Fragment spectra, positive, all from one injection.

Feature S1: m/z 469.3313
Main peaks (> 20 %): m/z 81.0704 [C6H9+] / 93.0703 [C7H9+] / 95.0859 [C7H11+] / 107.0858 [C8H11+] / 109.1014 [C8H13+] / 119.0857 [C9H11+] / 121.1013 / 133.1012 [C10H13+] / 135.1168 [C10H15+] / 147.1168 [C11H15+] / 149.1324 [C11H17+] / 163.1480 [C12H19+] / 189.1637 [C14H21+] / 203.1794
Interpretation: C30H44O4, [M+H]+: CC1(C(=O)O)CCC2(C)CCC3(C)C(=C2C1)CC(=O)C1C2(C)CCC(=O)C(C)(C)C2CCC13C or an isomer (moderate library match). RT = 4.2 min

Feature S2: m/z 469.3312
Main peaks (> 20 %): m/z 81.0705 [C6H9+] / 95.0860 [C7H11+] / 107.0858 [C8H11+] / 109.1014 [C8H13+] / 119.0857 [C9H11+] / 121.1013 / 123.1173 [C9H15+] / 133.1014 [C10H13+] / 135.1171 [C10H15+] / 147.1169 [C11H15+] / 161.1327 [C12H17+] / 173.1323 [C13H17+] / 175.1479 [C13H19+] / 187.1478 [C14H19+]
Interpretation: Level 3: C30H44O4 | [M+H]+ | CC1(C(=O)O)CCC2(C)CCC3(C)C(=C2C1)CC(=O)C1C2(C)CCC(=O)C(C)(C)C2CCC13C or isomer. RT = 5.2 min

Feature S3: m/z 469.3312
Main peaks (> 20 %): m/z 81.0704 [C6H9+] / 95.0859 [C7H11+] / 105.0703 [C8H9+] / 107.0857 [C8H11+] / 119.0857 [C9H11+] / 121.1014 / 133.1012 [C10H13+] / 145.1011 [C11H13+] / 147.1168 [C11H15+] / 161.1325 [C12H17+] / 173.1327 [C13H17+] / 187.1482 [C14H19+] / 189.1635 [C14H21+] / 201.1640 [C15H21+]
Interpretation: Formula only (level 4): C30H44O4, [M+H]+. RT = 4.3 min

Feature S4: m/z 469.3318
Main peaks (> 20 %): m/z 95.0861 [C7H11+] / 107.0859 [C8H11+] / 109.1016 [C8H13+] / 119.0859 [C9H11+] / 121.1016 / 133.1014 [C10H13+] / 135.1170 [C10H15+] / 145.1013 [C11H13+] / 147.1168 [C11H15+] / 173.1328 [C13H17+] / 175.1483 [C13H19+] / 187.1483 [C14H19+] / 189.1640 [C14H21+] / 201.1640
Interpretation: [M+H]+ of C30H44O4; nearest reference CC1(C(=O)O)CCC2(C)CCC3(C)C(=C2C1)CC(=O)C1C2(C)CCC(=O)C(C)(C)C2CCC13C, or a close isomer. RT = 4.1 min

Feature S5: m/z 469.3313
Main peaks (> 20 %): m/z 95.0859 [C7H11+] / 119.0856 [C9H11+] / 175.1481 [C13H19+] / 187.1481 / 189.1637 [C14H21+] / 205.1585 [C14H21O+] / 217.1585 [C15H21O+] / 233.1535 [C15H21O2+] / 423.3260 [C29H43O2+ loss of CH2O2] / 469.3309 [C30H45O4+ precursor]
Other peaks (≤ 20 %): m/z 121.1013 / 405.3149 [C29H41O+ loss of CH2O2 + H2O] / 424.3290 / 451.3201 [C30H43O3+ loss of H2O]
Interpretation: C30H44O4, [M+H]+: CC1(C(=O)O)CCC2(C)CCC3(C)C(=C2C1)CC(=O)C1C2(C)CCC(=O)C(C)(C)C2CCC13C or an isomer (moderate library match). RT = 6.1 min

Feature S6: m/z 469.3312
Main peaks (> 20 %): m/z 81.0703 [C6H9+] / 95.0858 [C7H11+] / 107.0858 [C8H11+] / 109.1011 [C8H13+] / 119.0857 [C9H11+] / 121.1011 / 123.1168 [C9H15+] / 133.1014 [C10H13+] / 135.1167 [C10H15+] / 137.1319 / 147.1168 [C11H15+] / 149.1324 [C11H17+] / 189.1640 [C14H21+] / 203.1792
Interpretation: C30H44O4, [M+H]+: CC1(C(=O)O)CCC2(C)CCC3(C)C(=C2C1)CC(=O)C1C2(C)CCC(=O)C(C)(C)C2CCC13C or an isomer (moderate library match). RT = 4.0 min

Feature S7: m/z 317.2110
Main peaks (> 20 %): m/z 95.0859 [C7H11+] / 107.0858 [C8H11+] / 119.0857 [C9H11+] / 121.1013 / 123.0805 [C8H11O+] / 133.1012 [C10H13+] / 135.0805 [C9H11O+] / 149.0962 [C10H13O+] / 159.1167 [C12H15+] / 173.1325 [C13H17+] / 187.1116
Other peaks (≤ 20 %): m/z 145.1013 [C11H13+] / 147.1167 [C11H15+] / 201.1271
Interpretation: Level 3: C20H28O3 | [M+H]+ | 7-ethenyl-1,4a,7-trimethyl-6-oxo-2,3,4,8,8a,9,10,10a-octahydrophenanthrene-1-carboxylic acid or isomer | C=CC1(C)CC2CCC3C(C)(C(=O)O)CCCC3(C)C2=CC1=O. Class: Lipids and lipid-like molecules / Prenol lipids. RT = 4.8 min

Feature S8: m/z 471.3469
Main peaks (> 20 %): m/z 175.1480 [C13H19+] / 189.1636 [C14H21+] / 217.1585 [C15H21O+] / 235.1690 [C15H23O2+] / 425.3412 [C29H45O2+ loss of CH2O2] / 471.3465 [C30H47O4+ precursor]
Other peaks (≤ 20 %): m/z 95.0859 [C7H11+] / 107.0859 [C8H11+] / 109.1015 [C8H13+] / 119.0857 [C9H11+] / 121.1013 / 135.1167 [C10H15+] / 191.1793 [C14H23+] / 271.2052 [C19H27O+]
Interpretation: Tentative: enoxolone (C30H46O4, [M+H]+), CC1(C(=O)O)CCC2(C)CCC3(C)C(=CC(=O)C4C5(C)CCC(O)C(C)(C)C5CCC43C)C2C1, or a close isomer. The isomer CC1(C(=O)O)CCC2(C)CCC3(C)C(=C2C1)CC(=O)C1C2(C)CCC(O)C(C)(C)C2CCC13C fits about as well. Class: Lipids and lipid-like molecules / Prenol lipids. RT = 5.8 min

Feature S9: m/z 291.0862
Main peaks (> 20 %): m/z 123.0441 [C7H7O2+] / 139.0388 [C7H7O3+] / 147.0439 [C9H7O2+]
Other peaks (≤ 20 %): m/z 64.0078 / 114.0915 / 140.0422 / 161.0597 [C10H9O2+] / 165.0544 [C9H9O3+] / 179.0703 [C10H11O3+] / 207.0651 [C11H11O4+ loss of C4H4O2] / 258.0757
Interpretation: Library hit: epicatechin; C15H14O6; [M+H]+; c1(O)cc(O)cc2c1CC(O)C(c1ccc(O)c(O)c1)O2. The isomer 3`,4,4`,5,7-Pentahydroxyflavan (Oc1cc(O)c2c(c1)OC(c1ccc(O)c(O)c1)CC2O) fits about as well. Belongs to Phenylpropanoids and polyketides > Flavonoids. RT = 1.8 min

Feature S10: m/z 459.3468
Main peaks (> 20 %): m/z 95.0859 [C7H11+] / 105.0702 [C8H9+] / 107.0860 [C8H11+] / 109.1016 [C8H13+] / 119.0856 [C9H11+] / 121.1013 / 133.1012 [C10H13+] / 135.1169 [C10H15+] / 147.1169 [C11H15+] / 161.1325 [C12H17+] / 173.1325 [C13H17+] / 187.1481 [C14H19+] / 189.1637 [C14H21+] / 191.1793 [C14H23+]
Interpretation: [M+H]+ of Platanic acid (C29H46O4); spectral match. CC(=O)C1CCC2(C(=O)O)CCC3(C)C(CCC4C5(C)CCC(O)C(C)(C)C5CCC43C)C12. Class: Steroids and steroid derivatives. RT = 5.2 min

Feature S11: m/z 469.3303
Main peaks (> 20 %): m/z 81.0704 [C6H9+] / 95.0860 [C7H11+] / 107.0859 [C8H11+] / 109.1015 [C8H13+] / 119.0858 [C9H11+] / 121.1014 / 123.1170 [C9H15+] / 133.1012 [C10H13+] / 135.1169 [C10H15+] / 147.1169 [C11H15+] / 161.1325 [C12H17+] / 177.1637 [C13H21+] / 189.1638 [C14H21+] / 203.1794
Interpretation: [M+H]+ of C30H44O4; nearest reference CC12CCC(C)(C(=O)O)CC1=C1CC(=O)C3C4(C)CCC(=O)C(C)(C)C4CCC3(C)C1(C)CC2, or a close isomer. RT = 5.2 min

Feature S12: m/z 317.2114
Main peaks (> 20 %): m/z 95.0860 [C7H11+] / 107.0858 [C8H11+] / 119.0857 [C9H11+] / 121.1014 / 123.0806 [C8H11O+] / 135.0805 [C9H11O+] / 135.1167 [C10H15+] / 159.1167 [C12H15+] / 187.1117
Other peaks (≤ 20 %): m/z 93.0702 [C7H9+] / 133.1014 [C10H13+] / 149.0963 [C10H13O+] / 175.1115 [C12H15O+] / 201.1278
Interpretation: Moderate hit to 7-ethenyl-1,4a,7-trimethyl-6-oxo-2,3,4,8,8a,9,10,10a-octahydrophenanthrene-1-carboxylic acid, C=CC1(C)CC2CCC3C(C)(C(=O)O)CCCC3(C)C2=CC1=O; C20H28O3 as [M+H]+. The formula is firmer than the structure. (Lipids and lipid-like molecules / Prenol lipids). RT = 4.8 min

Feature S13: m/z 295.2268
Main peaks (> 20 %): m/z 55.0549 [C4H7+] / 57.0706 [C4H9+] / 67.0548 [C5H7+] / 69.0705 [C5H9+] / 71.0861 [C5H11+] / 79.0548 [C6H7+] / 81.0704 [C6H9+] / 83.0860 [C6H11+] / 93.0703 [C7H9+] / 95.0859 [C7H11+] / 97.1015 [C7H13+] / 107.0858 [C8H11+] / 109.1014 [C8H13+] / 121.1014
Interpretation: [M+H]+ of FA 18:3;O, C18H30O3; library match, given at the level the spectrum supports. RT = 5.8 min

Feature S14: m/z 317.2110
Main peaks (> 20 %): m/z 93.0702 [C7H9+] / 95.0859 [C7H11+] / 107.0859 [C8H11+] / 109.1016 [C8H13+] / 119.0856 [C9H11+] / 121.1012 / 133.1012 [C10H13+] / 135.1169 [C10H15+] / 145.1010 [C11H13+] / 147.0804 [C10H11O+] / 159.1167 [C12H15+] / 171.1167 [C13H15+] / 233.1534 / 287.0740
Interpretation: [M+H]+ of C20H28O3. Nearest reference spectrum 7-ethenyl-1,4a,7-trimethyl-6-oxo-2,3,4,8,8a,9,10,10a-octahydrophenanthrene-1-carboxylic acid, C=CC1(C)CC2CCC3C(C)(C(=O)O)CCCC3(C)C2=CC1=O; the fit is partial, so an isomer is as likely. The spectrum does not separate it from 9-hydroxy-1,4a-dimethyl-7-propan-2-yl-2,3,4,9,10,10a-hexahydrophenanthrene-1-carboxylic acid (CC(C)c1ccc2c(c1)C(O)CC1C(C)(C(=O)O)CCCC21C). RT = 3.4 min

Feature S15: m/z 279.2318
Main peaks (> 20 %): m/z 57.0706 [C4H9+] / 67.0548 [C5H7+] / 81.0703 [C6H9+] / 95.0858 [C7H11+] / 109.1014 [C8H13+] / 149.0232
Other peaks (≤ 20 %): m/z 69.0705 [C5H9+] / 71.0861 [C5H11+] / 83.0860 [C6H11+] / 93.0702 [C7H9+] / 107.0857 [C8H11+] / 121.1013 / 123.1169 [C9H15+] / 135.1167 [C10H15+]
Interpretation: Lipid FA 18:2;O (C18H32O3, [M+H-H2O]+), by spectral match. RT = 5.7 min

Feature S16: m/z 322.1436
Main peaks (> 20 %): m/z 292.0964 [C18H14NO3+ loss of C2H6] / 322.1434 [C20H20NO3+ precursor]
Other peaks (≤ 20 %): m/z 134.0601 [C8H8NO+] / 231.1379 / 293.0997 / 304.1327 / 307.1200 [C19H17NO3+•]
Interpretation: Putatively Acronine (C20H19NO3, [M+H]+): COc1cc2c(c3c1c(=O)c1ccccc1n3C)C=CC(C)(C)O2. Class: Quinolines and derivatives. RT = 4.3 min

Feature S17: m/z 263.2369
Main peaks (> 20 %): m/z 57.0706 [C4H9+] / 67.0549 [C5H7+] / 69.0705 [C5H9+] / 81.0704 [C6H9+] / 83.0860 [C6H11+] / 93.0703 [C7H9+] / 95.0859 [C7H11+] / 109.1015 [C8H13+] / 121.1015 / 123.1170 [C9H15+] / 133.1013 [C10H13+] / 147.1169 [C11H15+] / 245.2262 / 263.2367 [C18H31O+ precursor]
Interpretation: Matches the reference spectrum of FA 18:2: C18H32O2, ion [M+H-H2O]+. RT = 5.7 min

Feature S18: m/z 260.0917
Main peaks (> 20 %): m/z 227.0574 [C13H9NO3+•] / 245.0679 [C13H11NO4+•] / 260.0914 [C14H14NO4+ precursor]
Other peaks (≤ 20 %): m/z 216.0653 [C12H10NO3+ loss of C2H4O] / 228.0613 / 246.0710
Interpretation: [M+H]+ of Skimmianine (C14H13NO4); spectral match. COc1ccc2c(OC)c3ccoc3nc2c1OC. RT = 3.4 min

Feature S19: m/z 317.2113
Main peaks (> 20 %): m/z 95.0860 [C7H11+] / 107.0859 [C8H11+] / 119.0858 [C9H11+] / 121.1015 / 123.0807 [C8H11O+] / 135.0806 [C9H11O+] / 149.0962 [C10H13O+] / 159.1169 [C12H15+]
Other peaks (≤ 20 %): m/z 93.0704 [C7H9+] / 109.1015 [C8H13+] / 133.1014 [C10H13+] / 145.1013 [C11H13+] / 163.1118 [C11H15O+] / 187.1118
Interpretation: [M+H]+ of C20H28O3. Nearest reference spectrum 7-ethenyl-1,4a,7-trimethyl-6-oxo-2,3,4,8,8a,9,10,10a-octahydrophenanthrene-1-carboxylic acid, C=CC1(C)CC2CCC3C(C)(C(=O)O)CCCC3(C)C2=CC1=O; the fit is partial, so an isomer is as likely. Belongs to Lipids and lipid-like molecules > Prenol lipids. RT = 4.7 min

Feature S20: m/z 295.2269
Main peaks (> 20 %): m/z 67.0550 [C5H7+] / 79.0549 [C6H7+] / 81.0705 [C6H9+] / 83.0862 [C6H11+] / 93.0704 [C7H9+] / 95.0861 [C7H11+] / 107.0860 [C8H11+] / 121.1016 / 133.1014 [C10H13+] / 135.1171 [C10H15+] / 147.1170 [C11H15+] / 149.1328 [C11H17+] / 151.1119 [C10H15O+] / 277.2166 [C18H29O2+ loss of H2O]
Interpretation: Level 3: C18H30O3 | [M+H]+ | FA 18:3;O or isomer. Belongs to fatty acid. RT = 5.6 min

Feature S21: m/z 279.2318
Main peaks (> 20 %): m/z 67.0548 [C5H7+] / 69.0705 [C5H9+] / 81.0704 [C6H9+] / 93.0703 [C7H9+] / 95.0859 [C7H11+] / 109.1014 [C8H13+] / 149.0233
Other peaks (≤ 20 %): m/z 57.0706 [C4H9+] / 79.0547 [C6H7+] / 83.0860 [C6H11+] / 107.0857 [C8H11+] / 121.1013 / 123.1171 [C9H15+] / 135.1169 [C10H15+]
Interpretation: [M+H-H2O]+ of FA 18:2;O, C18H32O3; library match, given at the level the spectrum supports. Only the carbons, unsaturation and extra oxygens of the chain are known. Compound class: fatty acid. RT = 5.7 min

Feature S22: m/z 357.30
Main peaks (> 20 %): m/z 57.0706 [C4H9+] / 67.0548 [C5H7+] / 69.0705 [C5H9+] / 71.0861 [C5H11+] / 81.0704 [C6H9+] / 83.0860 [C6H11+] / 93.0703 [C7H9+] / 95.0859 [C7H11+] / 97.1015 [C7H13+] / 107.0858 [C8H11+] / 109.1014 [C8H13+] / 121.1013 / 135.1168 [C10H15+] / 149.1325 [C11H17+]
Interpretation: [M+H]+ of MG 18:1, C21H40O4; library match, given at the level the spectrum supports. Class: monoacylglycerol. RT = 6.0 min

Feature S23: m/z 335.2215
Main peaks (> 20 %): m/z 93.0703 [C7H9+] / 105.0701 [C8H9+] / 107.0857 [C8H11+] / 109.1013 [C8H13+] / 119.0855 [C9H11+] / 121.0648 / 121.1011 / 123.0805 [C8H11O+] / 133.1012 [C10H13+] / 135.0804 [C9H11O+] / 145.1012 [C11H13+] / 147.1167 [C11H15+] / 197.1323 / 335.2205 [C20H31O4+ precursor]
Interpretation: C20H30O4, [M+H]+: 7-hydroxy-1,4a-dimethyl-9-oxo-7-propan-2-yl-2,3,4,4b,5,6,10,10a-octahydrophenanthrene-1-carboxylic acid or an isomer (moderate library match). C1(O)(C(C)C)C=C2C(=O)CC3C(C)(C(=O)O)CCCC3(C)C2CC1. Compound class: Prenol lipids. RT = 3.1 min

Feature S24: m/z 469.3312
Main peaks (> 20 %): m/z 95.0859 [C7H11+] / 107.0857 [C8H11+] / 109.1014 [C8H13+] / 119.0856 [C9H11+] / 121.1013 / 123.1168 [C9H15+] / 133.1014 [C10H13+] / 135.1168 [C10H15+] / 147.1169 [C11H15+] / 149.1325 [C11H17+] / 163.1482 [C12H19+] / 189.1638 [C14H21+] / 191.1794 / 203.1794
Interpretation: Level 3: C30H44O4 | [M+H]+ | CC1(C(=O)O)CCC2(C)CCC3(C)C(=C2C1)CC(=O)C1C2(C)CCC(=O)C(C)(C)C2CCC13C or isomer. RT = 4.2 min

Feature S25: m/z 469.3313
Main peaks (> 20 %): m/z 81.0705 [C6H9+] / 93.0705 [C7H9+] / 95.0861 [C7H11+] / 107.0860 [C8H11+] / 109.1016 [C8H13+] / 119.0858 [C9H11+] / 121.1015 / 133.1014 [C10H13+] / 135.1170 [C10H15+] / 147.1169 [C11H15+] / 149.1327 [C11H17+] / 163.1483 [C12H19+] / 189.1640 [C14H21+] / 203.1793
Interpretation: Level 3: C30H44O4 | [M+H]+ | CC1(C(=O)O)CCC2(C)CCC3(C)C(=C2C1)CC(=O)C1C2(C)CCC(=O)C(C)(C)C2CCC13C or isomer. RT = 4.5 min

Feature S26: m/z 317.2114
Main peaks (> 20 %): m/z 95.0861 [C7H11+] / 107.0860 [C8H11+] / 119.0859 [C9H11+] / 121.1016 / 123.0808 [C8H11O+] / 135.0807 [C9H11O+] / 149.0963 [C10H13O+] / 159.1170 [C12H15+]
Other peaks (≤ 20 %): m/z 133.1015 [C10H13+] / 135.1169 [C10H15+] / 145.1014 [C11H13+] / 163.1120 [C11H15O+] / 187.1118 / 299.2006
Interpretation: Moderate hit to 7-ethenyl-1,4a,7-trimethyl-6-oxo-2,3,4,8,8a,9,10,10a-octahydrophenanthrene-1-carboxylic acid, C=CC1(C)CC2CCC3C(C)(C(=O)O)CCCC3(C)C2=CC1=O; C20H28O3 as [M+H]+. The formula is firmer than the structure. (Lipids and lipid-like molecules / Prenol lipids). RT = 4.7 min

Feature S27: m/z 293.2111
Main peaks (> 20 %): m/z 67.0548 [C5H7+] / 69.0705 [C5H9+] / 81.0703 [C6H9+] / 93.0703 [C7H9+] / 95.0859 [C7H11+] / 105.0701 [C8H9+] / 107.0858 [C8H11+] / 119.0855 [C9H11+] / 131.0853 [C10H11+] / 133.1011 [C10H13+] / 145.1011 [C11H13+] / 147.1168 [C11H15+] / 275.2003 [C18H27O2+ loss of H2O] / 293.2103 [C18H29O3+ precursor]
Interpretation: [M+H-2H2O]+ of FA 18:2;O3, C18H32O5; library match, given at the level the spectrum supports. Compound class: fatty acid. RT = 5.1 min

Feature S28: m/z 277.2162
Main peaks (> 20 %): m/z 67.0548 [C5H7+] / 69.0705 [C5H9+] / 79.0547 [C6H7+] / 81.0704 [C6H9+] / 93.0703 [C7H9+] / 95.0859 [C7H11+] / 107.0858 [C8H11+] / 121.1013 / 135.1167 [C10H15+] / 147.1167 [C11H15+] / 149.1324 [C11H17+] / 277.2158 [C18H29O2+ precursor]
Other peaks (≤ 20 %): m/z 83.0859 [C6H11+] / 119.0857 [C9H11+]
Interpretation: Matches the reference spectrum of FA 18:3;O: C18H30O3, ion [M+H-H2O]+. RT = 5.8 min

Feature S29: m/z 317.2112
Main peaks (> 20 %): m/z 93.0704 [C7H9+] / 95.0860 [C7H11+] / 107.0859 [C8H11+] / 109.1015 [C8H13+] / 119.0857 [C9H11+] / 121.1014 / 133.1012 [C10H13+] / 135.0805 [C9H11O+] / 135.1169 [C10H15+] / 149.0959 [C10H13O+] / 159.1170 [C12H15+] / 161.0962 [C11H13O+] / 175.1116 [C12H15O+] / 177.0908
Interpretation: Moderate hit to 7-ethenyl-1,4a,7-trimethyl-6-oxo-2,3,4,8,8a,9,10,10a-octahydrophenanthrene-1-carboxylic acid, C=CC1(C)CC2CCC3C(C)(C(=O)O)CCCC3(C)C2=CC1=O; C20H28O3 as [M+H]+. The formula is firmer than the structure. Could also be 3,8,12,16-tetramethyl-7,18-dioxatricyclo[13.3.0.06,8]octadeca-2,11,15-trien-17-one (CC1=CCCC2(C)OC2CCC(C)=CC2OC(=O)C(C)=C2CC1). RT = 4.3 min

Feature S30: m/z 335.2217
Main peaks (> 20 %): m/z 93.0705 [C7H9+] / 95.0861 [C7H11+] / 107.0861 [C8H11+] / 119.0859 [C9H11+] / 121.1016 / 133.1016 [C10H13+] / 135.0808 [C9H11O+] / 137.0965 / 145.1015 [C11H13+] / 149.0964 [C10H13O+] / 201.1642 [C15H21+] / 211.1484 / 229.1591 [C16H21O+]
Other peaks (≤ 20 %): m/z 159.1170 [C12H15+]
Interpretation: Tentative: 7-hydroxy-1,4a-dimethyl-9-oxo-7-propan-2-yl-2,3,4,4b,5,6,10,10a-octahydrophenanthrene-1-carboxylic acid (C20H30O4, [M+H]+), CC(C)C1(O)C=C2C(=O)CC3C(C)(C(=O)O)CCCC3(C)C2CC1, or a close isomer. (Prenol lipids). RT = 2.7 min

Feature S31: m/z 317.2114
Main peaks (> 20 %): m/z 93.0704 [C7H9+] / 95.0859 [C7H11+] / 107.0858 [C8H11+] / 119.0857 [C9H11+] / 121.1013 / 133.1013 [C10H13+] / 135.0805 [C9H11O+] / 145.1012 [C11H13+] / 161.0960 [C11H13O+] / 229.1586 / 253.1949 [C19H25+ loss of CH2O2 + H2O] / 281.1896 [C20H25O+ loss of 2 H2O] / 299.2002 [C20H27O2+ loss of H2O] / 317.2107 [C20H29O3+ precursor]
Interpretation: Formula C20H28O3, ion [M+H]+. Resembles 3,8,12,16-tetramethyl-7,18-dioxatricyclo[13.3.0.06,8]octadeca-2,11,15-trien-17-one (CC1=CCCC2(C)OC2CCC(C)=CC2OC(=O)C(C)=C2CC1) but not peak for peak; possibly an isomer. RT = 2.7 min

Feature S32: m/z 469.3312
Main peaks (> 20 %): m/z 81.0702 [C6H9+] / 95.0859 [C7H11+] / 107.0858 [C8H11+] / 109.1014 [C8H13+] / 121.1014 / 123.1172 [C9H15+] / 133.1012 [C10H13+] / 135.1168 [C10H15+] / 137.1324 / 149.1326 [C11H17+] / 161.1326 [C12H17+] / 163.1480 [C12H19+] / 177.1633 [C13H21+] / 245.1532
Interpretation: Level 3: C30H44O4 | [M+H]+ | CC1(C(=O)O)CCC2(C)CCC3(C)C(=C2C1)CC(=O)C1C2(C)CCC(=O)C(C)(C)C2CCC13C or isomer. RT = 4.0 min

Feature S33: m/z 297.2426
Main peaks (> 20 %): m/z 55.0550 [C4H7+] / 57.0706 [C4H9+] / 67.0549 [C5H7+] / 69.0705 [C5H9+] / 71.0861 [C5H11+] / 81.0704 [C6H9+] / 83.0860 [C6H11+] / 93.0703 [C7H9+] / 95.0859 [C7H11+] / 97.1016 [C7H13+] / 107.0859 [C8H11+] / 109.1014 [C8H13+] / 121.1014 / 135.1168 [C10H15+]
Interpretation: FA 18:2;O, C18H32O3, [M+H]+ (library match). RT = 6.0 min

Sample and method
Organism: Euphorbiaceae
Acquired on: Q-Exactive Plus
Preparation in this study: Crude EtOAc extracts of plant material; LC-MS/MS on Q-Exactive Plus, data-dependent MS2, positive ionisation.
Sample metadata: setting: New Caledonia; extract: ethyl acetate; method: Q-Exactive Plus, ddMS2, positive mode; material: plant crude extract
Project: New Caledonian Euphorbiaceae part2
